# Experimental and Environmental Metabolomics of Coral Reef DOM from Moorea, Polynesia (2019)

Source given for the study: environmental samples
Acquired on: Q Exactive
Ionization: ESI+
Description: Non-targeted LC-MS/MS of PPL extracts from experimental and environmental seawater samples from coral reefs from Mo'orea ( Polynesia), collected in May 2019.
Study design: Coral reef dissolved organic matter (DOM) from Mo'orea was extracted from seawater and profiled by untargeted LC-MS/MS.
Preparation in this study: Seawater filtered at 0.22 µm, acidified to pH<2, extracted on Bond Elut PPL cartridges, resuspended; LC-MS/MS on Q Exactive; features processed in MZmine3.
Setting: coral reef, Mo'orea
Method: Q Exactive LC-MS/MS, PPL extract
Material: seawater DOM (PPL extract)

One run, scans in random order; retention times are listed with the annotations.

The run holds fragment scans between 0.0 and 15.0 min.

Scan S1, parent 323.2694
323.2698  45 "C19H35N2O2+ (precursor)" / 306.2431  100 "C19H32NO2+" / 251.1256  19 / 210.1854  24 "C13H24NO+" /
193.1588  40 "C13H21O+" / 161.1327  10 "C12H17+" / 147.1170  14 "C11H15+" / 133.1013  12 /
126.0913  13 "C7H12NO+" / 121.1012  16 / 119.0857  15 "C9H11+" / 114.0915  18 "C6H12NO+" /
109.1012  16 "C8H13+" / 107.0856  20 "C8H11+" / 95.0856  20 "C7H11+" / 93.0700  13 "C7H9+" /
83.0857  10 "C6H11+" / 81.0701  12 "C6H9+"
Interpretation: Ion formula C19H35N2O2+; adduct and structure open. It comes off at 9.5 min.

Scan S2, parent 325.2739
325.2758  9 "C20H37O3+ (precursor)" / 307.2634  100 "C20H35O2+" / 289.2531  25 "C20H33O+" / 175.1482  6 "C13H19+" /
149.1327  10 "C11H17+" / 135.1169  25 "C10H15+" / 133.1014  6 / 123.1169  10 "C9H15+" /
121.1013  30 / 109.1012  20 "C8H13+" / 107.0856  16 "C8H11+" / 97.1013  8 "C7H13+" /
97.0649  13 "C6H9O+" / 95.0856  31 "C7H11+" / 93.0700  15 "C7H9+" / 83.0857  11 "C6H11+" /
81.0701  22 "C6H9+" / 79.0544  6 "C6H7+"
Interpretation: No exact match. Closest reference: FA 20:2 ([M+H]+ 309.2788), shifted by +15.9949 (+O). (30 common, 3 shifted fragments) So [M+H]+ of C20H36O3. Reads as an extra oxygen (hydroxylated or oxidized form). Treat the relationship as a lead only. It comes off at 11.0 min.

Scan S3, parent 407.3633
321.1492  6 / 283.8729  2 / 126.0914  100 "C7H12NO+" / 123.1164  2 /
114.0916  29 "C6H12NO+" / 109.1012  4 "C8H13+" / 98.0965  45 "C6H12N+" / 97.1015  2 /
95.0855  3
Interpretation: Ion formula C25H47N2O2+; adduct and structure open. It comes off at 11.7 min.

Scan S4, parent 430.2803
395.2431  9 "C22H35O6+" / 241.1436  100 "C13H21O4+" / 239.1277  8 "C13H19O4+" / 223.1331  39 "C13H19O3+" /
211.1329  8 "C12H19O3+" / 205.1225  19 "C13H17O2+" / 177.1276  7 "C12H17O+" / 167.1068  8 "C10H15O2+" /
163.1119  8 "C11H15O+" / 145.1014  6 "C11H13+" / 127.0754  9 "C7H11O2+" / 121.1012  6 /
111.0805  7 "C7H11O+" / 107.0856  8 "C8H11+" / 101.0598  9 "C5H9O2+" / 99.0441  7 "C5H7O2+" /
97.0649  10 "C6H9O+" / 95.0856  6 "C7H11+"
Interpretation: Ion C22H40NO7+, likely [M+NH4]+ of C22H36O7; structure open. It comes off at 9.5 min.

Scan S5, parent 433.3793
433.3759  10 "C27H49N2O2+ (precursor)" / 216.1429  4 / 171.1493  69 "C9H19N2O+" / 156.1383  4 "C9H18NO+" /
154.1227  100 "C9H16NO+" / 147.1174  4 / 137.0960  5 "C9H13O+" / 133.1014  6 /
123.1163  4 / 121.1014  5 / 119.0856  4 "C9H11+" / 111.0807  5 "C7H11O+" /
109.1013  14 "C8H13+" / 107.0855  6 "C8H11+" / 95.0853  8 "C7H11+" / 93.0699  7 "C7H9+" /
85.0650  6 "C5H9O+" / 81.0700  8 "C6H9+"
Interpretation: Ion formula C27H49N2O2+; adduct and structure open. It comes off at 11.1 min.

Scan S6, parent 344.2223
267.1962  12 "C16H27O3+" / 250.1804  100 "C15H24NO2+" / 249.1851  23 "C16H25O2+" / 203.1796  24 "C15H23+" /
203.1279  12 / 149.1328  10 "C11H17+" / 137.0962  80 "C9H13O+" / 135.1170  11 "C10H15+" /
126.0914  14 "C7H12NO+" / 123.1168  13 "C9H15+" / 121.1012  14 / 119.0856  11 "C9H11+" /
114.0915  17 "C6H12NO+" / 111.0805  13 "C7H11O+" / 109.1013  33 "C8H13+" / 96.0808  34 "C6H10N+" /
95.0856  19 "C7H11+" / 81.0701  15 "C6H9+"
Interpretation: Best ion formula, uncertain: C21H30NO3+. It comes off at 10.4 min.

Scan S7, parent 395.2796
395.2801  45 "C23H39O5+ (precursor)" / 377.2692  25 "C23H37O4+" / 359.2586  17 "C23H35O3+" / 291.1960  18 "C18H27O3+" /
225.1485  12 "C13H21O3+" / 207.1746  100 "C14H23O+" / 189.1640  64 "C14H21+" / 189.1124  63 "C9H17O4+" /
171.1020  27 "C9H15O3+" / 139.1119  81 "C9H15O+" / 137.0963  23 "C9H13O+" / 133.1013  15 /
125.0963  38 "C8H13O+" / 119.0857  19 "C9H11+" / 109.1013  16 "C8H13+" / 107.0857  19 "C8H11+" /
99.0442  20 "C5H7O2+" / 97.1013  29 "C7H13+"
Interpretation: Ion formula C23H39O5+; adduct and structure open. It comes off at 10.2 min.

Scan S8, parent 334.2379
334.2384  59 "C20H32NO3+ (precursor)" / 316.2281  10 "C20H30NO2+" / 285.1258  17 / 241.0995  13 /
221.1539  15 "C14H21O2+" / 208.1334  100 "C12H18NO2+" / 203.1434  20 "C14H19O+" / 190.1224  9 "C12H16NO+" /
185.1327  14 "C14H17+" / 167.1069  18 "C10H15O2+" / 145.1012  10 "C11H13+" / 123.0805  9 /
114.0915  59 "C6H12NO+" / 109.0651  9 "C7H9O+" / 96.0808  9 "C6H10N+" / 95.0856  15 "C7H11+" /
95.0492  15 "C6H7O+" / 85.0650  15 "C5H9O+"
Interpretation: Ion formula C20H32NO3+; adduct and structure open. It comes off at 9.3 min.

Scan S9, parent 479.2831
479.2860  12 "C27H43O5S+ (precursor)" / 461.2725  8 "C27H41O4S+" / 307.1729  91 "C18H27O2S+" / 289.1620  5 "C18H25OS+" /
235.1152  12 "C14H19OS+" / 229.1049  3 / 219.1204  5 "C14H19S+" / 217.1048  100 "C14H17S+" /
203.0891  2 / 184.1248  3 / 175.0577  8 "C11H11S+" / 167.1069  2 /
163.0578  6 "C10H11S+" / 151.0577  2 / 149.0962  3 / 109.1013  3 /
107.0856  3 / 99.0441  5 "C5H7O2+"
Interpretation: Best ion formula, uncertain: C27H43O5S+. It comes off at 10.2 min.

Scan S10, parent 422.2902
281.2117  9 "C17H29O3+" / 249.1849  9 "C16H25O2+" / 219.1745  5 "C15H23O+" / 167.1068  4 "C10H15O2+" /
161.1326  8 "C12H17+" / 159.1172  5 "C12H15+" / 149.0235  11 "C8H5O3+" / 147.1170  6 "C11H15+" /
133.1012  4 / 121.1012  5 / 119.0856  5 "C9H11+" / 113.0962  100 "C7H13O+" /
109.1012  4 "C8H13+" / 107.0856  10 "C8H11+" / 95.0856  9 "C7H11+" / 93.0700  5 "C7H9+" /
85.0649  4 "C5H9O+" / 81.0701  5 "C6H9+"
Interpretation: Best ion formula, uncertain: C24H40NO5+. It comes off at 10.8 min.

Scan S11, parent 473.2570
473.2544  46 "C24H41O7S+ (precursor)" / 455.2461  39 "C24H39O6S+" / 301.1472  100 "C15H25O4S+" / 147.1169  22 "C11H15+" /
135.0805  24 / 121.1012  24 / 119.0857  18 "C9H11+" / 111.0805  16 "C7H11O+" /
109.1013  50 "C8H13+" / 109.0649  19 "C7H9O+" / 107.0856  49 "C8H11+" / 105.0700  16 "C8H9+" /
99.0442  16 "C5H7O2+" / 97.0649  16 "C6H9O+" / 95.0856  21 "C7H11+" / 93.0700  30 "C7H9+" /
81.0701  17 "C6H9+" / 77.0058  95 "C2H5OS+"
Interpretation: Precursor ion composition C24H41O7S+; no structure assigned. It comes off at 9.6 min.

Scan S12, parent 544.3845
253.1800  9 "C15H25O3+" / 235.1698  17 "C15H23O2+" / 217.1590  7 "C15H21O+" / 199.1329  100 "C11H19O3+" /
167.1067  10 "C10H15O2+" / 149.0963  11 / 143.1068  18 "C8H15O2+" / 133.1013  6 /
127.0755  6 "C7H11O2+" / 125.0962  36 "C8H13O+" / 121.1013  9 / 111.0805  10 "C7H11O+" /
109.1013  10 "C8H13+" / 109.0650  7 "C7H9O+" / 107.0856  14 "C8H11+" / 95.0856  7 "C7H11+" /
93.0700  9 "C7H9+" / 85.0650  8 "C5H9O+"
Interpretation: Ion C29H54NO8+, likely [M+NH4]+ of C29H50O8; structure open. It comes off at 10.8 min.

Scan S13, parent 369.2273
197.1174  100 "C11H17O3+" / 179.1068  71 "C11H15O2+" / 161.0962  25 "C11H13O+" / 151.1120  19 "C10H15O+" /
139.0755  13 "C8H11O2+" / 137.0962  27 "C9H13O+" / 137.0600  14 "C8H9O2+" / 135.1168  9 "C10H15+" /
133.1012  21 / 121.1013  15 / 121.0649  23 "C8H9O+" / 109.1013  13 "C8H13+" /
109.0649  12 "C7H9O+" / 107.0856  18 "C8H11+" / 105.0699  9 "C8H9+" / 95.0857  13 "C7H11+" /
93.0700  19 "C7H9+" / 81.0701  17 "C6H9+"
Interpretation: Ion formula C20H33O6+; adduct and structure open. It comes off at 9.5 min.

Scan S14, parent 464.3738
200.1839  5 / 199.1809  8 / 183.1574  19 / 183.1017  100 "C10H15O3+" /
182.1541  31 "C11H20NO+" / 165.0912  62 "C10H13O2+" / 155.1066  8 "C9H15O2+" / 147.0807  5 "C10H11O+" /
137.0962  15 "C9H13O+" / 125.0598  20 "C7H9O2+" / 123.0805  11 / 121.1011  6 /
119.0855  5 "C9H11+" / 109.1013  4 / 97.0649  5 "C6H9O+" / 95.0856  8 "C7H11+" /
93.0700  9 "C7H9+" / 81.0701  4
Interpretation: Ion formula C28H50NO4+; adduct and structure open. It comes off at 11.6 min.

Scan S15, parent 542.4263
525.3997  4 "C27H57O9+" / 287.2585  4 / 273.2428  7 "C16H33O3+" / 239.1489  9 "C10H23O6+" /
229.2165  18 "C14H29O2+" / 221.1377  3 / 185.1902  3 / 177.1122  7 "C8H17O4+" /
149.0962  3 / 141.1639  4 / 133.0860  32 / 131.1068  16 "C7H15O2+" /
117.0912  3 / 107.0856  3 / 89.0598  100 "C4H9O2+" / 87.0442  8 "C4H7O2+" /
85.1013  31 "C6H13+" / 83.0857  5 "C6H11+"
Interpretation: Ion C27H60NO9+, likely [M+NH4]+ of C27H56O9; structure open. It comes off at 10.6 min.

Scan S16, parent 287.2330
287.2330  18 "C15H31N2O3+ (precursor)" / 156.1385  100 "C9H18NO+" / 130.1591  65 "C8H20N+" / 114.0914  15 "C6H12NO+" /
100.0757  11 "C5H10NO+"
Interpretation: Ion C15H31N2O3+, likely [M+H]+ of C15H30N2O3; structure open. It comes off at 8.7 min.

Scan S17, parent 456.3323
181.1224  100 "C11H17O2+" / 167.1068  27 "C10H15O2+" / 163.1120  15 "C11H15O+" / 149.0963  32 /
141.0911  15 "C8H13O2+" / 131.0856  20 "C10H11+" / 127.1118  23 "C8H15O+" / 123.0805  14 /
121.1013  18 / 109.1013  14 "C8H13+" / 109.0649  65 "C7H9O+" / 107.0856  29 "C8H11+" /
105.0699  13 "C8H9+" / 95.0856  17 "C7H11+" / 95.0492  72 "C6H7O+" / 93.0700  15 "C7H9+" /
85.0650  18 "C5H9O+" / 81.0701  17 "C6H9+"
Interpretation: Ion formula C25H46NO6+; adduct and structure open. It comes off at 10.3 min.

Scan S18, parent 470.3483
235.1698  63 "C15H23O2+" / 167.1070  100 "C10H15O2+" / 153.0913  53 "C9H13O2+" / 149.0963  65 /
147.1170  50 "C11H15+" / 133.1014  48 / 125.0963  65 "C8H13O+" / 123.0806  49 /
121.1012  63 / 119.0857  51 "C9H11+" / 111.0806  46 "C7H11O+" / 109.1013  45 "C8H13+" /
109.0649  66 "C7H9O+" / 107.0857  81 "C8H11+" / 95.0857  63 "C7H11+" / 95.0493  61 "C6H7O+" /
93.0700  62 "C7H9+" / 85.0650  55 "C5H9O+"
Interpretation: Ion C26H48NO6+, likely [M+NH4]+ of C26H44O6; structure open. It comes off at 10.3 min.

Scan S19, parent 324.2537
306.2431  100 "C19H32NO2+" / 278.2480  9 "C18H32NO+" / 193.1589  34 "C13H21O+" / 175.1484  2 /
126.0915  19 "C7H12NO+" / 114.0915  13 "C6H12NO+" / 109.1012  6 "C8H13+" / 98.0965  14 "C6H12N+" /
97.1014  3 / 96.0809  7 "C6H10N+" / 95.0856  6 "C7H11+" / 93.0700  2 /
83.0857  8 "C6H11+" / 81.0701  4 "C6H9+"
Interpretation: Ion formula C19H34NO3+; adduct and structure open. It comes off at 10.1 min.

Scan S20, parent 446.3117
225.1485  26 "C13H21O3+" / 207.1382  100 "C13H19O2+" / 183.1019  33 "C10H15O3+" / 172.1334  24 "C9H18NO2+" /
167.1068  25 "C10H15O2+" / 165.0913  28 "C10H13O2+" / 159.0573  58 / 149.0964  25 /
125.0598  70 "C7H9O2+" / 123.0805  26 / 121.0649  28 "C8H9O+" / 109.1013  27 "C8H13+" /
109.0649  30 "C7H9O+" / 107.0857  27 "C8H11+" / 97.0649  28 "C6H9O+" / 95.0856  33 "C7H11+" /
85.0650  22 "C5H9O+" / 83.0494  22 "C5H7O+"
Interpretation: Ion formula C23H44NO7+; adduct and structure open. It comes off at 10.2 min.

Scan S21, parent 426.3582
239.1651  21 "C14H23O3+" / 221.1538  65 "C14H21O2+" / 219.1749  26 "C15H23O+" / 203.1432  22 "C14H19O+" /
149.1325  27 "C11H17+" / 147.1169  22 "C11H15+" / 133.1015  18 / 123.1171  16 "C9H15+" /
121.1011  39 / 113.0597  73 "C6H9O2+" / 109.1013  24 "C8H13+" / 107.0856  20 "C8H11+" /
97.0650  25 "C6H9O+" / 95.0855  23 "C7H11+" / 95.0492  100 "C6H7O+" / 93.0699  25 "C7H9+" /
85.0651  17 "C5H9O+" / 81.0702  21 "C6H9+"
Interpretation: Ion formula C25H48NO4+; adduct and structure open. It comes off at 11.1 min.

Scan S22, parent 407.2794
235.1694  63 "C15H23O2+" / 219.1745  28 "C15H23O+" / 217.1591  40 "C15H21O+" / 201.1641  18 "C15H21+" /
175.1120  17 "C12H15O+" / 163.1119  100 "C11H15O+" / 153.0911  27 "C9H13O2+" / 149.0962  17 /
147.1170  25 "C11H15+" / 135.1170  18 "C10H15+" / 125.0962  27 "C8H13O+" / 121.1013  34 /
119.0858  17 "C9H11+" / 109.1013  21 "C8H13+" / 107.0857  27 "C8H11+" / 97.1013  17 "C7H13+" /
95.0856  20 "C7H11+" / 93.0700  17 "C7H9+"
Interpretation: Ion C24H39O5+, likely [M+H]+ of C24H38O5; structure open. It comes off at 10.5 min.

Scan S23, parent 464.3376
275.2011  12 "C18H27O2+" / 257.1902  38 "C18H25O+" / 237.1851  9 "C15H25O2+" / 215.1433  12 "C15H19O+" /
203.1432  100 "C14H19O+" / 167.1070  6 "C10H15O2+" / 163.1119  6 "C11H15O+" / 161.1327  15 "C12H17+" /
149.0963  10 / 133.1013  6 / 123.1169  7 "C9H15+" / 121.1013  6 /
119.0857  5 "C9H11+" / 109.1014  5 "C8H13+" / 107.0856  9 "C8H11+" / 95.0856  6 "C7H11+" /
95.0491  5 "C6H7O+" / 85.0649  7 "C5H9O+"
Interpretation: Ion formula C27H46NO5+; adduct and structure open. It comes off at 10.6 min.

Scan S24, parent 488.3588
471.3326  40 "C26H47O7+" / 359.2070  80 "C18H31O7+" / 277.2168  45 / 233.1538  52 "C15H21O2+" /
167.1069  51 "C10H15O2+" / 165.0914  71 "C10H13O2+" / 153.0914  32 "C9H13O2+" / 149.0963  43 /
135.1169  31 "C10H15+" / 133.0861  76 / 121.1013  32 / 121.0649  62 "C8H9O+" /
107.0857  51 "C8H11+" / 99.0441  61 "C5H7O2+" / 95.0856  35 "C7H11+" / 93.0699  34 "C7H9+" /
89.0598  100 / 85.0650  32 "C5H9O+"
Interpretation: Ion formula C26H50NO7+; adduct and structure open. It comes off at 10.5 min.

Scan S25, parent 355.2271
355.2255  27 "C23H31O3+ (precursor)" / 337.2159  9 "C23H29O2+" / 299.1646  46 "C19H23O3+" / 295.2058  8 "C21H27O+" /
281.1540  100 "C19H21O2+" / 271.1701  14 "C18H23O2+" / 257.1530  7 "C17H21O2+" / 239.1432  60 "C17H19O+" /
229.1588  9 "C16H21O+" / 225.0918  5 "C15H13O2+" / 215.1073  10 "C14H15O2+" / 173.0964  9 "C12H13O+" /
151.1120  5 "C10H15O+" / 133.1010  5 / 109.1013  5 "C8H13+" / 107.0855  6 "C8H11+" /
95.0854  6 "C7H11+" / 93.0699  5 "C7H9+"
Interpretation: Ion formula C23H31O3+; adduct and structure open. It comes off at 11.0 min.

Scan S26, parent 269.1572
269.1554  6 "C15H25O2S+ (precursor)" / 251.1462  36 "C15H23OS+" / 203.1795  6 "C15H23+" / 202.1716  25 "C15H22+•" /
201.1638  100 "C15H21+" / 187.1481  4 "C14H19+" / 175.1482  6 "C13H19+" / 173.1326  45 "C13H17+" /
172.1247  5 / 159.1169  14 "C12H15+" / 147.1169  7 "C11H15+" / 145.1012  10 "C11H13+" /
133.1012  5 / 131.0856  5 "C10H11+" / 121.1012  3 / 119.0856  6 "C9H11+" /
107.0855  3 / 95.0856  5 "C7H11+"
Interpretation: Best ion formula, uncertain: C15H25O2S+. It comes off at 9.1 min.

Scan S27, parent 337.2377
319.2306  63 / 301.2162  71 "C20H29O2+" / 173.1326  78 "C13H17+" / 161.1327  54 "C12H17+" /
159.1170  54 "C12H15+" / 151.1119  61 "C10H15O+" / 147.1170  62 "C11H15+" / 133.1013  93 /
123.0805  60 / 121.1013  100 / 119.0856  61 "C9H11+" / 111.0805  53 "C7H11O+" /
109.1013  89 "C8H13+" / 107.0856  88 "C8H11+" / 99.0442  85 "C5H7O2+" / 95.0856  77 "C7H11+" /
93.0700  68 "C7H9+" / 81.0701  62 "C6H9+"
Interpretation: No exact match. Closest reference: FA 18:2;O3 ([M+H-2H2O]+ 293.2111), shifted by +44.0262 (+C2H4O). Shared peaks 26, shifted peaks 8. Ion formula C20H33O4+. Treat the relationship as a lead only. It comes off at 10.0 min.

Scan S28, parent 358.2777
280.2637  86 "C18H34NO+" / 263.2372  99 "C18H31O+" / 245.2266  100 "C18H29+" / 161.1326  26 "C12H17+" /
149.1327  22 "C11H17+" / 147.1169  30 "C11H15+" / 135.1169  29 "C10H15+" / 133.1013  41 /
123.1169  38 "C9H15+" / 121.1012  37 / 119.0856  24 "C9H11+" / 109.1013  70 "C8H13+" /
107.0856  29 "C8H11+" / 97.1013  37 "C7H13+" / 95.0856  91 "C7H11+" / 93.0700  27 "C7H9+" /
83.0857  45 "C6H11+" / 81.0701  86 "C6H9+"
Interpretation: Level 4: C20H39NO2S | [M+H]+. It comes off at 10.5 min.

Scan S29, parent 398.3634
363.3264  100 "C24H43O2+" / 353.3064  10 / 345.3152  7 "C24H41O+" / 335.2942  10 "C22H39O2+" /
149.1328  8 "C11H17+" / 135.1169  14 "C10H15+" / 133.1016  6 / 123.1173  8 "C9H15+" /
121.1012  10 / 119.0854  6 "C9H11+" / 109.1014  18 "C8H13+" / 107.0856  10 "C8H11+" /
97.1013  6 "C7H13+" / 97.0649  7 "C6H9O+" / 95.0857  21 "C7H11+" / 93.0698  7 "C7H9+" /
87.0918  10 / 81.0700  18 "C6H9+"
Interpretation: Ion formula C24H48NO3+; adduct and structure open. It comes off at 11.2 min.

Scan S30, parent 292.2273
275.1655  27 / 274.1874  26 / 257.1533  25 / 247.2055  37 "C17H27O+" /
199.1331  63 / 193.1222  16 "C12H17O2+" / 163.1120  25 "C11H15O+" / 147.1168  16 "C11H15+" /
145.1011  17 "C11H13+" / 135.0800  20 / 121.1016  21 / 109.1011  23 "C8H13+" /
107.0856  16 "C8H11+" / 99.0440  20 "C5H7O2+" / 95.0856  23 "C7H11+" / 95.0492  100 "C6H7O+" /
93.0699  21 "C7H9+" / 81.0701  22 "C6H9+"
Interpretation: Ion formula C18H30NO2+; adduct and structure open. It comes off at 9.1 min.
